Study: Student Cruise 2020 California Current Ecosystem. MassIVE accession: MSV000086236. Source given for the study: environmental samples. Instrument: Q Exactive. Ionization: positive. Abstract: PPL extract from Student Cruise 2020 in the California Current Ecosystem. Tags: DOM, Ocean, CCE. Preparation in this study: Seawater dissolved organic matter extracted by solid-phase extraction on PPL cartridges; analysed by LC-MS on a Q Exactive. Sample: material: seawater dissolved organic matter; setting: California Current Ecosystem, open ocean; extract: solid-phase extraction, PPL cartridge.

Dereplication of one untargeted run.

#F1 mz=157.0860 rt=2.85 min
[83.0861,6] <C6H11+>
[91.0548,11] <C7H7+>
[93.0704,79] <C7H9+>
[95.0497,5] <C6H7O+>
[95.0860,34] <C7H11+>
[97.0653,77] <C6H9O+>
[99.0445,4] <C5H7O2+>
[111.0808,100] <C7H11O+>
[121.0651,5] <C8H9O+>
[139.0754,23] <C8H11O2+>
-> Ion C8H13O3+, likely [M+H]+ of C8H12O3; structure open. Likely class: Lactones.
Chance of each structure for C8H12O3 [M+H]+: 4-(3-oxobutyl)oxolan-2-one, CC(=O)CCC1COC(=O)C1: 0.14 | 5-(3-oxobutyl)oxolan-2-one, CC(=O)CCC1CCC(=O)O1: 0.07 | 5,5-dimethyl-3,3a,6,6a-tetrahydrofuro[3,2-b]furan-2-one, CC1(C)CC2OC(=O)CC2O1: 0.06 | something else: 0.73

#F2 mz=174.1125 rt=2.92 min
[97.0653,100] <C6H9O+>
[111.0808,19] <C7H11O+>
[139.0754,12] <C8H11O2+>
[157.0859,7] <C8H13O3+>
-> Ion C8H16NO3+, likely [M+NH4]+ of C8H12O3; structure open.

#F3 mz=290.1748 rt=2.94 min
[83.0498,2] <C5H7O+>
[111.0445,3] <C6H7O2+>
[129.0548,19] <C6H9O3+>
[169.0859,6] <C9H13O3+>
[191.1065,5] <C12H15O2+>
[209.1179,3] <C12H17O3+>
[219.1010,3]
[227.1279,3]
[237.1122,4]
[255.1229,7]
[272.1320,3]
[272.1660,4] <C17H22NO2+>
[273.1281,4]
[290.1760,100] <C17H24NO3+ (precursor)>
-> Composition C17H24NO3+; not identified further.

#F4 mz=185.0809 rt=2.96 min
[84.9603,14]
[93.0704,7] <C7H9+>
[97.0653,24] <C6H9O+>
[107.0857,8] <C8H11+>
[111.0443,13] <C6H7O2+>
[121.1015,17]
[123.0808,7]
[125.0599,100] <C7H9O2+>
[127.0391,34] <C6H7O3+>
[143.0704,21] <C7H11O3+>
[149.0964,11]
[167.0702,7] <C9H11O3+>
[167.1068,10]
[185.0812,23] <C9H13O4+ (precursor)>
-> Composition C9H13O4+; not identified further.

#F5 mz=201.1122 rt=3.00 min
[95.0860,50] <C7H11+>
[97.0654,14] <C6H9O+>
[99.0445,11] <C5H7O2+>
[101.0602,100] <C5H9O2+>
[109.0651,17] <C7H9O+>
[109.1015,26] <C8H13+>
[113.0601,33] <C6H9O2+>
[119.0858,29] <C9H11+>
[123.0807,67]
[127.0755,11] <C7H11O2+>
[137.0962,37]
[147.0805,20] <C10H11O+>
[165.0912,36] <C10H13O2+>
[183.1017,22] <C10H15O3+>
-> Composition C10H17O4+; not identified further.

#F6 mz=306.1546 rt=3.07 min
[83.0498,31] <C5H7O+>
[97.0653,22] <C6H9O+>
[101.0602,17] <C5H9O2+>
[123.0806,16]
[127.0392,100] <C6H7O3+>
[137.0960,18]
[145.0497,46] <C6H9O4+>
[167.0703,28] <C9H11O3+>
[169.0856,24] <C9H13O3+>
[185.0810,49] <C9H13O4+>
[225.1120,27] <C12H17O4+>
[243.1231,21] <C12H19O5+>
[253.1069,18]
[289.1244,22]
-> Ion C13H24NO7+, likely [M+NH4]+ of C13H20O7; structure open.

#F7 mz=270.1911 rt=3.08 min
[89.0603,64] <C4H9O2+>
[103.0758,100] <C5H11O2+ (piece *CCOCCOC)>
[133.0861,43] <C6H13O3+>
[147.1017,27] <C7H15O3+ (piece *CCOCCOCCOC)>
[177.1124,8] <C8H17O4+>
[253.1198,6]
[253.1647,64] <C11H25O6+>
-> Best structure, with high confidence: 2,5,8,11,14-Pentaoxahexadecan-16-ol, COCCOCCOCCOCCOCCO (C11H24O6, [M+NH4]+). Likely class: Organooxygen compounds.
Chance of each structure for C11H24O6 [M+NH4]+: 2,5,8,11,14-Pentaoxahexadecan-16-ol, COCCOCCOCCOCCOCCO: 0.95 | something else: 0.05

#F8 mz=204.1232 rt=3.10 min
[81.0705,14] <C6H9+>
[97.0653,7] <C6H9O+>
[98.0686,13]
[109.0652,100] <C7H9O+>
[111.0444,9] <C6H7O2+>
[116.0790,7]
[123.0807,24]
[127.0755,7] <C7H11O2+>
[141.0911,11] <C8H13O2+>
[169.0860,68] <C9H13O3+>
-> Ion C9H18NO4+, likely [M+NH4]+ of C9H14O4; structure open. Likely class: Lactones.
Chance of each structure for C9H14O4 [M+NH4]+: 3-(2,2-dimethyl-5-oxooxolan-3-yl)propanoic acid, CC1(C)OC(=O)CC1CCC(=O)O: 0.06 | 3-hydroxy-5,5-dimethyl-3-(2-oxopropyl)oxolan-2-one, CC(=O)CC1(O)CC(C)(C)OC1=O: 0.04 | something else: 0.90
